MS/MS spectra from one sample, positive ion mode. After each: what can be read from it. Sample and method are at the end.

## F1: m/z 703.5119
[138.993, 4.3]
[158.959, 4.8]
[184.073, 15.8]
[226.948, 10.6]
[251.126, 24.6]
[252.125, 7.3]
[363.249, 100.0] <C20H36NaO4+>
[364.253, 21.0]
[365.131, 4.1]
[365.274, 4.5]
Composition C40H72NaO8+; not identified further. Class: Fatty Acyls. (p = 0.99). It comes off at 7.9 min.

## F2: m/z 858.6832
[349.288, 14.0] <C26H37+>
[367.297, 69.3] <C26H39O+>
[368.304, 19.3]
[385.307, 75.6] <C26H41O2+>
[386.311, 17.8]
[403.321, 11.3] <C26H43O3+>
[437.194, 7.5]
[438.358, 8.5] <C26H48NO4+>
[441.297, 11.1] <C28H41O4+>
[443.312, 100.0] <C28H43O4+>
Composition C52H92NO8+; not identified further. This ion alone may not settle the call. (p = 0.92). It comes off at 5.8 min.

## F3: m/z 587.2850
[489.314, 18.3] <C27H46NaO6+ (loss of H2O4S)>
[490.322, 7.3]
[505.321, 6.2]
[507.331, 100.0] <C27H48NaO7+ (loss of SO3)>
[508.328, 38.9]
[509.324, 8.0]
[558.025, 4.3]
Ion C27H48NaO10S+, likely [M+Na]+ of C27H48O10S; structure open. Class: Steroids and steroid derivatives. (p = 0.96). It comes off at 3.7 min.
Chance of each structure for C27H48O10S [M+Na]+: CC(CO)CCCC(C)C1C(O)C(O)C2C1(C)CCC1C3(C)CCC(O)CC3C(OS(=O)(=O)O)C(O)C12O 0.08 | CC(C)C(O)CCC(C)C1CC(O)C2C1(C)CCC1C3(C)CCC(O)C(O)C3C(OS(=O)(=O)O)C(O)C12O 0.04 | other 0.88

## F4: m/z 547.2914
[213.165, 19.4]
[251.177, 100.0] <C19H23+>
[252.188, 21.9]
[269.185, 17.3]
[279.208, 16.8] <C21H27+>
[395.292, 47.4]
[413.302, 75.5]
[414.314, 32.3]
[431.306, 22.1]
[432.326, 15.1]
Composition C27H47O9S+; not identified further. Class: Steroids and steroid derivatives. (p = 0.99). It comes off at 3.7 min.

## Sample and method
Source given for the study: animalia
Acquired on: maXis
Preparation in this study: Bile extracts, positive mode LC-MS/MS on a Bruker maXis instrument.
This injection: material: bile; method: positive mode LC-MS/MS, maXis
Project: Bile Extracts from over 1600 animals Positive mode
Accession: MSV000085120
